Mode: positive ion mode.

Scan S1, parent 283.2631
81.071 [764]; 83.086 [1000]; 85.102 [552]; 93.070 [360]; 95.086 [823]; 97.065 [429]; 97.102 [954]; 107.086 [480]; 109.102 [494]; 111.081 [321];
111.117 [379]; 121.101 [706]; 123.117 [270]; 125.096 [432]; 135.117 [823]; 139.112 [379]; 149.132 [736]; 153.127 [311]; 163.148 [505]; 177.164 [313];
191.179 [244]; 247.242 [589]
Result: Composition C18H35O2+; not identified further. tR 6.9 min.
Peaks: m/z 153.127 C10H17O+; m/z 149.132 C11H17+; m/z 139.112 C9H15O+; m/z 135.117 C10H15+; m/z 125.096 C8H13O+; m/z 123.117 C9H15+; m/z 121.101 C9H13+; m/z 111.117 C8H15+; m/z 111.081 C7H11O+; m/z 109.102 C8H13+; m/z 107.086 C8H11+; m/z 97.102 C7H13+; m/z 97.065 C6H9O+; m/z 95.086 C7H11+; m/z 93.070 C7H9+; m/z 85.102 C6H13+; m/z 83.086 C6H11+; m/z 81.071 C6H9+

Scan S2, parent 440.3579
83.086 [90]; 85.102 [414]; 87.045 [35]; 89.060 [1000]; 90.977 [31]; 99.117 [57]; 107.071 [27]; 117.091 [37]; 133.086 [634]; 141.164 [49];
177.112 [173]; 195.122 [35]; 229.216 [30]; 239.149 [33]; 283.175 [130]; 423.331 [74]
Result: C22H50NO7+; most likely C22H46O7 as [M+NH4]+. No structure assigned. tR 7.2 min.
Peaks: m/z 177.112 C8H17O4+; m/z 141.164 C10H21+; m/z 133.086 C6H13O3+; m/z 99.117 C7H15+; m/z 89.060 C4H9O2+; m/z 85.102 C6H13+; m/z 83.086 C6H11+
Possible structures for C22H46O7 [M+NH4]+ (probability): CCCCCCCCCCOCCOCCOCCOCCOCCOCCO (0.45); CC(C)CCCCCCCOCCOCCOCCOCCOCCOCCO (0.06); none of these (0.49)

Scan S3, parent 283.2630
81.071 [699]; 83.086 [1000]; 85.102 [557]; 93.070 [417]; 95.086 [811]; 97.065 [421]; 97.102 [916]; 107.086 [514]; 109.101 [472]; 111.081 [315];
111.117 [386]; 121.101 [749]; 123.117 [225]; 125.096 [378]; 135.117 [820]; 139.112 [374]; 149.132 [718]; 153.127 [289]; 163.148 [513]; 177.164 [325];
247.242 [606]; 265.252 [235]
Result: Composition C18H35O2+; not identified further. tR 7.2 min.
Peaks: m/z 153.127 C10H17O+; m/z 149.132 C11H17+; m/z 139.112 C9H15O+; m/z 135.117 C10H15+; m/z 125.096 C8H13O+; m/z 123.117 C9H15+; m/z 121.101 C9H13+; m/z 111.117 C8H15+; m/z 111.081 C7H11O+; m/z 109.101 C8H13+; m/z 107.086 C8H11+; m/z 97.102 C7H13+; m/z 97.065 C6H9O+; m/z 95.086 C7H11+; m/z 93.070 C7H9+; m/z 85.102 C6H13+; m/z 83.086 C6H11+; m/z 81.071 C6H9+

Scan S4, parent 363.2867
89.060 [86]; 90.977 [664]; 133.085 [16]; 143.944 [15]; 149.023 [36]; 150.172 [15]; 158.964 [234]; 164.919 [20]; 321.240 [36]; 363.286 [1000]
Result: Unassigned. tR 7.1 min.

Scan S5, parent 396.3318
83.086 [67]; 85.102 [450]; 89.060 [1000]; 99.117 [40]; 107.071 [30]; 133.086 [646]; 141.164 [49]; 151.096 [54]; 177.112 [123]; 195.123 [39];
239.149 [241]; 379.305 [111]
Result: C20H46NO6+; most likely C20H42O6 as [M+NH4]+. No structure assigned. Class: Organooxygen compounds. tR 7.0 min.
Peaks: m/z 177.112 C8H17O4+; m/z 151.096 C6H15O4+; m/z 141.164 C10H21+; m/z 133.086 C6H13O3+; m/z 89.060 C4H9O2+; m/z 85.102 C6H13+; m/z 83.086 C6H11+
Possible structures for C20H42O6 [M+NH4]+ (probability): 2-[2-[2-[2-(2-decoxyethoxy)ethoxy]ethoxy]ethoxy]ethanol, CCCCCCCCCCOCCOCCOCCOCCOCCO (0.52); CCCCC(C)CCCCOCCOCCOCCOCCOCCO (0.06); CCCCCCC(C)CCOCCOCCOCCOCCOCCO (0.05); CC(C)CCCCCCCOCCOCCOCCOCCOCCO (0.04); CCCCCC(C)CCCOCCOCCOCCOCCOCCO (0.04); none of these (0.29)

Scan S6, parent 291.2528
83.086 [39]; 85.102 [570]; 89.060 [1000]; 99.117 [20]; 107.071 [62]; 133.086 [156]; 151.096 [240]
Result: C16H35O4+; most likely C16H34O4 as [M+H]+. No structure assigned. tR 7.7 min.
Peaks: m/z 151.096 C6H15O4+; m/z 107.071 C4H11O3+; m/z 85.102 C6H13+
Possible structures for C16H34O4 [M+H]+ (probability): 2-[2-(2-decoxyethoxy)ethoxy]ethanol, CCCCCCCCCCOCCOCCOCCO (0.30); 2-[2-[2-(8-methylnonoxy)ethoxy]ethoxy]ethanol, CC(C)CCCCCCCOCCOCCOCCO (0.16); 2-[2-[2-(7-methylnonoxy)ethoxy]ethoxy]ethanol, CCC(C)CCCCCCOCCOCCOCCO (0.06); 2-[2-[2-(3-methylnonoxy)ethoxy]ethoxy]ethanol, CCCCCCC(C)CCOCCOCCOCCO (0.06); none of these (0.42)

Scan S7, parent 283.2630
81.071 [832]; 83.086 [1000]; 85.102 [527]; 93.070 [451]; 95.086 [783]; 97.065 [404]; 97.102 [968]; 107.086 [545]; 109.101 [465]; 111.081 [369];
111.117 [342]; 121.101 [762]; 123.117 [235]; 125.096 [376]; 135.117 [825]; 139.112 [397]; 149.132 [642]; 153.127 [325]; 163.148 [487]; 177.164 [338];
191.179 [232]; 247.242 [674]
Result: Composition C18H35O2+; not identified further. tR 7.4 min.
Peaks: m/z 153.127 C10H17O+; m/z 149.132 C11H17+; m/z 139.112 C9H15O+; m/z 135.117 C10H15+; m/z 125.096 C8H13O+; m/z 123.117 C9H15+; m/z 121.101 C9H13+; m/z 111.117 C8H15+; m/z 111.081 C7H11O+; m/z 109.101 C8H13+; m/z 107.086 C8H11+; m/z 97.102 C7H13+; m/z 97.065 C6H9O+; m/z 95.086 C7H11+; m/z 93.070 C7H9+; m/z 85.102 C6H13+; m/z 83.086 C6H11+; m/z 81.071 C6H9+

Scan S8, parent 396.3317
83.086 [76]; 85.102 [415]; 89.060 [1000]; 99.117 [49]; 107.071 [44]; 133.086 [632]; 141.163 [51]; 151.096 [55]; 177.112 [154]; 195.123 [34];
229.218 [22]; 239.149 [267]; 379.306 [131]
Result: C20H46NO6+; most likely C20H42O6 as [M+NH4]+. No structure assigned. tR 7.3 min.
Peaks: m/z 379.306 C20H43O6+ (NH3 lost); m/z 177.112 C8H17O4+; m/z 151.096 C6H15O4+; m/z 133.086 C6H13O3+; m/z 107.071 C4H11O3+; m/z 99.117 C7H15+; m/z 89.060 C4H9O2+; m/z 85.102 C6H13+; m/z 83.086 C6H11+
Possible structures for C20H42O6 [M+NH4]+ (probability): 2-[2-[2-[2-(2-decoxyethoxy)ethoxy]ethoxy]ethoxy]ethanol, CCCCCCCCCCOCCOCCOCCOCCOCCO (0.52); CCCCC(C)CCCCOCCOCCOCCOCCOCCO (0.06); CCCCCCC(C)CCOCCOCCOCCOCCOCCO (0.05); CC(C)CCCCCCCOCCOCCOCCOCCOCCO (0.04); CCCCCC(C)CCCOCCOCCOCCOCCOCCO (0.04); none of these (0.29)

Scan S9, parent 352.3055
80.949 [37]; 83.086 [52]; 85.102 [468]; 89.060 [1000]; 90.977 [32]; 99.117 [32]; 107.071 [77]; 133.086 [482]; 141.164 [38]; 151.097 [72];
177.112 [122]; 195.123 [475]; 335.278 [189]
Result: C18H42NO5+; most likely C18H38O5 as [M+NH4]+. No structure assigned. Class: Organooxygen compounds. tR 7.4 min.
Peaks: m/z 195.123 C8H19O5+; m/z 151.097 C6H15O4+; m/z 107.071 C4H11O3+; m/z 85.102 C6H13+; m/z 83.086 C6H11+
Possible structures for C18H38O5 [M+NH4]+ (probability): 2-[2-[2-(2-decoxyethoxy)ethoxy]ethoxy]ethanol, CCCCCCCCCCOCCOCCOCCOCCO (0.20); 2-[2-[2-[2-(8-methylnonoxy)ethoxy]ethoxy]ethoxy]ethanol, CC(C)CCCCCCCOCCOCCOCCOCCO (0.05); none of these (0.75)

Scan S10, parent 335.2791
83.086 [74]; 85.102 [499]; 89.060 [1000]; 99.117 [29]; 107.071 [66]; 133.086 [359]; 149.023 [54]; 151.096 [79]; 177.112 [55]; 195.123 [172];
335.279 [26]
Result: C18H39O5+; most likely C18H38O5 as [M+H]+. No structure assigned. Class: Organooxygen compounds. tR 6.7 min.
Peaks: m/z 335.279 C18H39O5+ (precursor); m/z 195.123 C8H19O5+; m/z 151.096 C6H15O4+; m/z 107.071 C4H11O3+; m/z 85.102 C6H13+; m/z 83.086 C6H11+
Possible structures for C18H38O5 [M+H]+ (probability): 2-[2-[2-(2-decoxyethoxy)ethoxy]ethoxy]ethanol, CCCCCCCCCCOCCOCCOCCOCCO (0.30); 2-[2-[2-[2-(3-methylnonoxy)ethoxy]ethoxy]ethoxy]ethanol, CCCCCCC(C)CCOCCOCCOCCOCCO (0.07); 2-[2-[2-[2-(8-methylnonoxy)ethoxy]ethoxy]ethoxy]ethanol, CC(C)CCCCCCCOCCOCCOCCOCCO (0.06); 2-[2-[2-[2-(7-methylnonoxy)ethoxy]ethoxy]ethoxy]ethanol, CCC(C)CCCCCCOCCOCCOCCOCCO (0.03); none of these (0.54)

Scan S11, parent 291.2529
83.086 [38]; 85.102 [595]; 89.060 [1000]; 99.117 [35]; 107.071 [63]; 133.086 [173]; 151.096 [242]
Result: C16H35O4+; most likely C16H34O4 as [M+H]+. No structure assigned. tR 6.8 min.
Peaks: m/z 151.096 C6H15O4+; m/z 107.071 C4H11O3+; m/z 85.102 C6H13+
Possible structures for C16H34O4 [M+H]+ (probability): 2-[2-(2-decoxyethoxy)ethoxy]ethanol, CCCCCCCCCCOCCOCCOCCO (0.30); 2-[2-[2-(8-methylnonoxy)ethoxy]ethoxy]ethanol, CC(C)CCCCCCCOCCOCCOCCO (0.16); 2-[2-[2-(7-methylnonoxy)ethoxy]ethoxy]ethanol, CCC(C)CCCCCCOCCOCCOCCO (0.06); 2-[2-[2-(3-methylnonoxy)ethoxy]ethoxy]ethanol, CCCCCCC(C)CCOCCOCCOCCO (0.06); none of these (0.42)

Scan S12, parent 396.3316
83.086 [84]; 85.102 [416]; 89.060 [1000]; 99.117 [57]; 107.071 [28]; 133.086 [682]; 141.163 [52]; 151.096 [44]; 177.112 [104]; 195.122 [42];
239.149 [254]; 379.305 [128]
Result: C20H46NO6+; most likely C20H42O6 as [M+NH4]+. No structure assigned. tR 7.6 min.
Peaks: m/z 177.112 C8H17O4+; m/z 151.096 C6H15O4+; m/z 141.163 C10H21+; m/z 133.086 C6H13O3+; m/z 99.117 C7H15+; m/z 89.060 C4H9O2+; m/z 85.102 C6H13+; m/z 83.086 C6H11+
Possible structures for C20H42O6 [M+NH4]+ (probability): 2-[2-[2-[2-(2-decoxyethoxy)ethoxy]ethoxy]ethoxy]ethanol, CCCCCCCCCCOCCOCCOCCOCCOCCO (0.52); CCCCC(C)CCCCOCCOCCOCCOCCOCCO (0.06); CCCCCCC(C)CCOCCOCCOCCOCCOCCO (0.05); CC(C)CCCCCCCOCCOCCOCCOCCOCCO (0.04); CCCCCC(C)CCCOCCOCCOCCOCCOCCO (0.04); none of these (0.29)

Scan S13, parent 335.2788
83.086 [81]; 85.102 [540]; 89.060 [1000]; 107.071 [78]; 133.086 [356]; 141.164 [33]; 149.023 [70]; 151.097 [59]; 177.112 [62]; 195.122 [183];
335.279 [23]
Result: Composition C18H39O5+; not identified further. tR 7.3 min.
Peaks: m/z 335.279 C18H39O5+ (precursor); m/z 195.122 C8H19O5+; m/z 151.097 C6H15O4+; m/z 107.071 C4H11O3+; m/z 85.102 C6H13+; m/z 83.086 C6H11+

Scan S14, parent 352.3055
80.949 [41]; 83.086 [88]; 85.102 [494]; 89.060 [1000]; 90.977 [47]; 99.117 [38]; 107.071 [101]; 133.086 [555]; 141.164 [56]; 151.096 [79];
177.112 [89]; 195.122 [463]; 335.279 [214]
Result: C18H42NO5+; most likely C18H38O5 as [M+NH4]+. No structure assigned. tR 7.7 min.
Peaks: m/z 195.122 C8H19O5+; m/z 151.096 C6H15O4+; m/z 141.164 C10H21+; m/z 107.071 C4H11O3+; m/z 85.102 C6H13+; m/z 83.086 C6H11+
Possible structures for C18H38O5 [M+NH4]+ (probability): 2-[2-[2-(2-decoxyethoxy)ethoxy]ethoxy]ethanol, CCCCCCCCCCOCCOCCOCCOCCO (0.20); 2-[2-[2-[2-(8-methylnonoxy)ethoxy]ethoxy]ethoxy]ethanol, CC(C)CCCCCCCOCCOCCOCCOCCO (0.05); none of these (0.75)

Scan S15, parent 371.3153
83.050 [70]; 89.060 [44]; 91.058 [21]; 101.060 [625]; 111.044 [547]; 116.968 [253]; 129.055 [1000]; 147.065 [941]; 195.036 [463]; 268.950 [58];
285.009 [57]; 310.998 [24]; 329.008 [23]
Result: C22H43O4+; most likely C22H42O4 as [M+H]+. No structure assigned. tR 7.4 min.
Peaks: m/z 147.065 C6H11O4+; m/z 129.055 C6H9O3+; m/z 111.044 C6H7O2+; m/z 101.060 C5H9O2+; m/z 83.050 C5H7O+
Possible structures for C22H42O4 [M+H]+ (probability): Di(2-ethylhexyl) adipate, CCCCC(CC)COC(=O)CCCCC(=O)OCC(CC)CCCC (0.30); bis(2,2,4-trimethylpentyl) hexanedioate, CC(C)CC(C)(C)COC(=O)CCCCC(=O)OCC(C)(C)CC(C)C (0.05); Dioctyl adipate, CCCCCCCCOC(=O)CCCCC(=O)OCCCCCCCC (0.04); none of these (0.61)

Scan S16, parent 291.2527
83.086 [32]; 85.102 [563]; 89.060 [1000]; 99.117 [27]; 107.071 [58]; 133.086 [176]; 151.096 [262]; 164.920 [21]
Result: C16H35O4+; most likely C16H34O4 as [M+H]+. No structure assigned. tR 7.4 min.
Peaks: m/z 151.096 C6H15O4+; m/z 107.071 C4H11O3+; m/z 85.102 C6H13+
Possible structures for C16H34O4 [M+H]+ (probability): 2-[2-(2-decoxyethoxy)ethoxy]ethanol, CCCCCCCCCCOCCOCCOCCO (0.30); 2-[2-[2-(8-methylnonoxy)ethoxy]ethoxy]ethanol, CC(C)CCCCCCCOCCOCCOCCO (0.16); 2-[2-[2-(7-methylnonoxy)ethoxy]ethoxy]ethanol, CCC(C)CCCCCCOCCOCCOCCO (0.06); 2-[2-[2-(3-methylnonoxy)ethoxy]ethoxy]ethanol, CCCCCCC(C)CCOCCOCCOCCO (0.06); none of these (0.42)

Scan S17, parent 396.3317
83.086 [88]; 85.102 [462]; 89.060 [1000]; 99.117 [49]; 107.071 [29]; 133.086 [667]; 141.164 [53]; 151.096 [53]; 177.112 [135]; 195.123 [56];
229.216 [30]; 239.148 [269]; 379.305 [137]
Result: C20H46NO6+; most likely C20H42O6 as [M+NH4]+. No structure assigned. tR 6.7 min.
Peaks: m/z 195.123 C8H19O5+; m/z 177.112 C8H17O4+; m/z 151.096 C6H15O4+; m/z 141.164 C10H21+; m/z 133.086 C6H13O3+; m/z 99.117 C7H15+; m/z 89.060 C4H9O2+; m/z 85.102 C6H13+; m/z 83.086 C6H11+
Possible structures for C20H42O6 [M+NH4]+ (probability): 2-[2-[2-[2-(2-decoxyethoxy)ethoxy]ethoxy]ethoxy]ethanol, CCCCCCCCCCOCCOCCOCCOCCOCCO (0.52); CCCCC(C)CCCCOCCOCCOCCOCCOCCO (0.06); CCCCCCC(C)CCOCCOCCOCCOCCOCCO (0.05); CC(C)CCCCCCCOCCOCCOCCOCCOCCO (0.04); CCCCCC(C)CCCOCCOCCOCCOCCOCCO (0.04); none of these (0.29)

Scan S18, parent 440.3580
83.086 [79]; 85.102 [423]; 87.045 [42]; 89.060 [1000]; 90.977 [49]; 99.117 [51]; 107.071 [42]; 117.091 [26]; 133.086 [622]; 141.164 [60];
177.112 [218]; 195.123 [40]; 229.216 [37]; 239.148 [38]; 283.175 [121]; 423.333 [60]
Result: C22H50NO7+; most likely C22H46O7 as [M+NH4]+. No structure assigned. tR 6.6 min.
Peaks: m/z 423.333 C22H47O7+ (NH3 lost); m/z 177.112 C8H17O4+; m/z 141.164 C10H21+; m/z 133.086 C6H13O3+; m/z 107.071 C4H11O3+; m/z 99.117 C7H15+; m/z 89.060 C4H9O2+; m/z 87.045 C4H7O2+; m/z 85.102 C6H13+; m/z 83.086 C6H11+
Possible structures for C22H46O7 [M+NH4]+ (probability): CCCCCCCCCCOCCOCCOCCOCCOCCOCCO (0.45); CC(C)CCCCCCCOCCOCCOCCOCCOCCOCCO (0.06); none of these (0.49)

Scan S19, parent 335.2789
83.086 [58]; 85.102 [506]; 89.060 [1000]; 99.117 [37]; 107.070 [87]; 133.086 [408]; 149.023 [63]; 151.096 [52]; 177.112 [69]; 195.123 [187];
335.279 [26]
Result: C18H39O5+; most likely C18H38O5 as [M+H]+. No structure assigned. Class: Organooxygen compounds. tR 7.0 min.
Peaks: m/z 335.279 C18H39O5+ (precursor); m/z 195.123 C8H19O5+; m/z 151.096 C6H15O4+; m/z 107.070 C4H11O3+; m/z 85.102 C6H13+; m/z 83.086 C6H11+
Possible structures for C18H38O5 [M+H]+ (probability): 2-[2-[2-(2-decoxyethoxy)ethoxy]ethoxy]ethanol, CCCCCCCCCCOCCOCCOCCOCCO (0.30); 2-[2-[2-[2-(3-methylnonoxy)ethoxy]ethoxy]ethoxy]ethanol, CCCCCCC(C)CCOCCOCCOCCOCCO (0.07); 2-[2-[2-[2-(8-methylnonoxy)ethoxy]ethoxy]ethoxy]ethanol, CC(C)CCCCCCCOCCOCCOCCOCCO (0.06); 2-[2-[2-[2-(7-methylnonoxy)ethoxy]ethoxy]ethoxy]ethanol, CCC(C)CCCCCCOCCOCCOCCOCCO (0.03); none of these (0.54)

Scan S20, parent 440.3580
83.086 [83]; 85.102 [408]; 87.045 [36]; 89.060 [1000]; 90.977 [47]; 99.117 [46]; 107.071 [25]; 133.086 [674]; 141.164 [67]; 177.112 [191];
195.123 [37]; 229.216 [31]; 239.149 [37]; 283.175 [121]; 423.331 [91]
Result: C22H50NO7+; most likely C22H46O7 as [M+NH4]+. No structure assigned. tR 6.9 min.
Peaks: m/z 177.112 C8H17O4+; m/z 141.164 C10H21+; m/z 133.086 C6H13O3+; m/z 99.117 C7H15+; m/z 89.060 C4H9O2+; m/z 85.102 C6H13+; m/z 83.086 C6H11+
Possible structures for C22H46O7 [M+NH4]+ (probability): CCCCCCCCCCOCCOCCOCCOCCOCCOCCO (0.45); CC(C)CCCCCCCOCCOCCOCCOCCOCCOCCO (0.06); none of these (0.49)

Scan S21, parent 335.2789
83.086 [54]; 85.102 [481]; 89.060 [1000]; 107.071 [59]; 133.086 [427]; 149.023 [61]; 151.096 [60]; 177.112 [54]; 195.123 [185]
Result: C18H39O5+; most likely C18H38O5 as [M+H]+. No structure assigned. tR 7.7 min.
Peaks: m/z 195.123 C8H19O5+; m/z 151.096 C6H15O4+; m/z 107.071 C4H11O3+; m/z 85.102 C6H13+; m/z 83.086 C6H11+
Possible structures for C18H38O5 [M+H]+ (probability): 2-[2-[2-(2-decoxyethoxy)ethoxy]ethoxy]ethanol, CCCCCCCCCCOCCOCCOCCOCCO (0.30); 2-[2-[2-[2-(3-methylnonoxy)ethoxy]ethoxy]ethoxy]ethanol, CCCCCCC(C)CCOCCOCCOCCOCCO (0.07); 2-[2-[2-[2-(8-methylnonoxy)ethoxy]ethoxy]ethoxy]ethanol, CC(C)CCCCCCCOCCOCCOCCOCCO (0.06); 2-[2-[2-[2-(7-methylnonoxy)ethoxy]ethoxy]ethoxy]ethanol, CCC(C)CCCCCCOCCOCCOCCOCCO (0.03); none of these (0.54)

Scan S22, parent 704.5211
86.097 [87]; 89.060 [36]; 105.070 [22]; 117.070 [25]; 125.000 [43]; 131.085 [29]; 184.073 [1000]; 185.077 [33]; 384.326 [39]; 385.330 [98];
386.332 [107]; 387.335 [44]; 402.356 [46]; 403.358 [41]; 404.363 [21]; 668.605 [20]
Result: Lipid: PC 30:1 (C38H74NO8P, [M+H]+). Sum composition; the individual chains are not resolved. tR 7.4 min.
Peaks: m/z 403.358 C27H47O2+; m/z 184.073 C5H15NO4P+; m/z 125.000 C2H6O4P+; m/z 86.097 C5H12N+

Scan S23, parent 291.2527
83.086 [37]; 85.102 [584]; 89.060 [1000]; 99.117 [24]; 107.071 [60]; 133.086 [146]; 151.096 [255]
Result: C16H35O4+; most likely C16H34O4 as [M+H]+. No structure assigned. tR 7.1 min.
Peaks: m/z 151.096 C6H15O4+; m/z 107.071 C4H11O3+; m/z 85.102 C6H13+
Possible structures for C16H34O4 [M+H]+ (probability): 2-[2-(2-decoxyethoxy)ethoxy]ethanol, CCCCCCCCCCOCCOCCOCCO (0.30); 2-[2-[2-(8-methylnonoxy)ethoxy]ethoxy]ethanol, CC(C)CCCCCCCOCCOCCOCCO (0.16); 2-[2-[2-(7-methylnonoxy)ethoxy]ethoxy]ethanol, CCC(C)CCCCCCOCCOCCOCCO (0.06); 2-[2-[2-(3-methylnonoxy)ethoxy]ethoxy]ethanol, CCCCCCC(C)CCOCCOCCOCCO (0.06); none of these (0.42)

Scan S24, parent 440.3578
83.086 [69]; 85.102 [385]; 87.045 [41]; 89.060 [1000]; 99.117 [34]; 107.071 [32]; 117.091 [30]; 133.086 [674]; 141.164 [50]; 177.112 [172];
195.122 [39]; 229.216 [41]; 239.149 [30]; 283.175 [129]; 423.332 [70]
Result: C22H50NO7+; most likely C22H46O7 as [M+NH4]+. No structure assigned. Class: Organooxygen compounds. tR 7.5 min.
Peaks: m/z 423.332 C22H47O7+ (NH3 lost); m/z 177.112 C8H17O4+; m/z 141.164 C10H21+; m/z 133.086 C6H13O3+; m/z 89.060 C4H9O2+; m/z 87.045 C4H7O2+; m/z 85.102 C6H13+; m/z 83.086 C6H11+
Possible structures for C22H46O7 [M+NH4]+ (probability): CCCCCCCCCCOCCOCCOCCOCCOCCOCCO (0.45); CC(C)CCCCCCCOCCOCCOCCOCCOCCOCCO (0.06); none of these (0.49)

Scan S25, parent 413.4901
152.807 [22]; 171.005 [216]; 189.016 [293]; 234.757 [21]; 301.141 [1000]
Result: No annotation. tR 7.7 min.

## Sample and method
Sample origin: Homo sapiens
MS platform: Exactive (Thermo Scientific)
Study design: Human hepatoma HepG2 cells were treated with palmitate to model lipotoxicity and selective insulin resistance. Lipid profiles of untreated and palmitate-treated cells were compared by LC-MS lipidomics.
Extract: chloroform/methanol
Strain: HepG2
Treatment: palmitate
Material: hepatoma cells
Data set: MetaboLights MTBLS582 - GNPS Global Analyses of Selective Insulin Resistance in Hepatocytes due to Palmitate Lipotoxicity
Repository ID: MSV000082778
